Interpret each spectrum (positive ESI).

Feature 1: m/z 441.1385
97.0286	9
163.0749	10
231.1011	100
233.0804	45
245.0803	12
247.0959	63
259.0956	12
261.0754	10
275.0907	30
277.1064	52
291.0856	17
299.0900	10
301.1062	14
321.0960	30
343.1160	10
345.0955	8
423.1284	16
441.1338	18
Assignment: C20H25O11+; most likely C20H24O11 as [M+H]+. No structure assigned. (p = 0.99). RT = 225 s

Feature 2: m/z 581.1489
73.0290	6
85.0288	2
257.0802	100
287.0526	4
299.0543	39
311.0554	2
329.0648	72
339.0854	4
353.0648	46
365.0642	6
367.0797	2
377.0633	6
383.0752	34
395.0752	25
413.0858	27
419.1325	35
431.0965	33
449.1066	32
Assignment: Ion formula C26H29O15+; adduct and structure open. Class: Flavonoids. (p = 1.00). RT = 240 s

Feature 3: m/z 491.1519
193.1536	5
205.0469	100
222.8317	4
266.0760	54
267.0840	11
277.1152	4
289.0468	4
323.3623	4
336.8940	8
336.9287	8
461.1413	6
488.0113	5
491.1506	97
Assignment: Fragment formulas: 461.1413 C21H26NaO10+, 267.0840 C11H16NaO6+, 205.0469 C9H10NaO4+. C22H28NaO11+; most likely C22H28O11 as [M+Na]+. No structure assigned. (p = 0.96). RT = 220 s.
Ranked candidates for C22H28O11 [M+Na]+: COc1cc(C(=O)C(CO)Oc2c(OC)cc(C(O)C(O)CO)cc2OC)cc(OC)c1O (in silico) 19%; other 81%

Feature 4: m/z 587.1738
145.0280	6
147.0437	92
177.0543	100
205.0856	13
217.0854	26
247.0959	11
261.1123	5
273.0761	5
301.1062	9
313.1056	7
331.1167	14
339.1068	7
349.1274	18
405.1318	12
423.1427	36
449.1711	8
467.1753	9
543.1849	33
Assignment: Assigned ions: 543.1849 C28H31O11+, 423.1427 C24H23O7+, 177.0543 C10H9O3+, 147.0437 C9H7O2+. Ion formula C29H31O13+; adduct and structure open. (p = 0.95). RT = 307 s

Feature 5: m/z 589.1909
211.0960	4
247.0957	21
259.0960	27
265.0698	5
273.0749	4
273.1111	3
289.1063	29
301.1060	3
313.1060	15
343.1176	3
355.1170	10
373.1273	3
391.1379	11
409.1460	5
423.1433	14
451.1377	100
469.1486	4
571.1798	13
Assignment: Peaks explained: 451.1377 C25H23O8+, 289.1063 C16H17O5+. C29H33O13+; most likely C29H32O13 as [M+H]+. No structure assigned. (p = 0.81). RT = 249 s

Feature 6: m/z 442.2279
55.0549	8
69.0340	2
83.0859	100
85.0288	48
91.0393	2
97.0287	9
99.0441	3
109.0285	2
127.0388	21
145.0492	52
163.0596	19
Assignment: Fragments: 145.0492 C6H9O4+, 85.0288 C4H5O2+, 83.0859 C6H11+. C18H36NO11+; most likely C18H32O11 as [M+NH4]+. No structure assigned. Class: Fatty Acyls. (p = 0.95). RT = 239 s

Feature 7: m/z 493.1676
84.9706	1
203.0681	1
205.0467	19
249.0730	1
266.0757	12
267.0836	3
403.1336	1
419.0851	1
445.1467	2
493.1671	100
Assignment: C22H30NaO11+; most likely C22H30O11 as [M+Na]+. No structure assigned. (p = 0.98). RT = 213 s.
Ranked candidates for C22H30O11 [M+Na]+: COc1cc(C(O)C(CO)Oc2c(OC)cc(C(O)C(O)CO)cc2OC)cc(OC)c1O (in silico) 18%; other 82%

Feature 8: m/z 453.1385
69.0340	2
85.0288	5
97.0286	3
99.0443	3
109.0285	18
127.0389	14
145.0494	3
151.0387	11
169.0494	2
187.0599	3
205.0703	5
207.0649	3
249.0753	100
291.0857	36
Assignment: Assigned ions: 291.0857 C15H15O6+, 249.0753 C13H13O5+, 127.0389 C6H7O3+, 109.0285 C6H5O2+. C21H25O11+; most likely C21H24O11 as [M+H]+. No structure assigned. (p = 0.72). RT = 297 s

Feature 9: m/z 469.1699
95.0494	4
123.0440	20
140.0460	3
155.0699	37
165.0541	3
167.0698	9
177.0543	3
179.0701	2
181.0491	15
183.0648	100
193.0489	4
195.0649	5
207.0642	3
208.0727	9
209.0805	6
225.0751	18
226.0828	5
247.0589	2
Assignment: Peaks explained: 225.0751 C11H13O5+, 183.0648 C9H11O4+, 155.0699 C8H11O3+, 123.0440 C7H7O2+. Ion formula C22H29O11+; adduct and structure open. (p = 0.98). RT = 242 s

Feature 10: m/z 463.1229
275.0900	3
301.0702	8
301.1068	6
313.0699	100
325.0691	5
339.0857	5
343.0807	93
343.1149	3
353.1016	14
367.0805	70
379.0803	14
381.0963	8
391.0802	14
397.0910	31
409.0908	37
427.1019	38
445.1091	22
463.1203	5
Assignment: Assigned ions: 427.1019 C22H19O9+, 409.0908 C22H17O8+, 397.0910 C21H17O8+, 367.0805 C20H15O7+, 343.0807 C18H15O7+, 313.0699 C17H13O6+. Ion formula C22H23O11+; adduct and structure open. Class: Flavonoids. (p = 1.00). RT = 272 s

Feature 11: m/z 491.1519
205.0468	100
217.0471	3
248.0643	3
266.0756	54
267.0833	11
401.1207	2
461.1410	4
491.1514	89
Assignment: Main product ions: 267.0833 C11H16NaO6+, 205.0468 C9H10NaO4+. C22H28NaO11+; most likely C22H28O11 as [M+Na]+. No structure assigned. (p = 0.98). RT = 245 s.
Ranked candidates for C22H28O11 [M+Na]+: COc1cc(C(=O)C(CO)Oc2c(OC)cc(C(O)C(O)CO)cc2OC)cc(OC)c1O (in silico) 19%; other 81%

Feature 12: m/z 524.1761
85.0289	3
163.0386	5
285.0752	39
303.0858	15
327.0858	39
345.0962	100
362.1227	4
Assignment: Peaks explained: 345.0962 C18H17O7+, 327.0858 C18H15O6+, 285.0752 C16H13O5+. C24H30NO12+; most likely C24H26O12 as [M+NH4]+. No structure assigned. Class: Organooxygen compounds. (p = 0.99). RT = 294 s

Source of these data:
Source: Aloe camperi
Instrument: Orbitrap Fusion
Setting: botanical garden, adult live plants
Material: stem
Data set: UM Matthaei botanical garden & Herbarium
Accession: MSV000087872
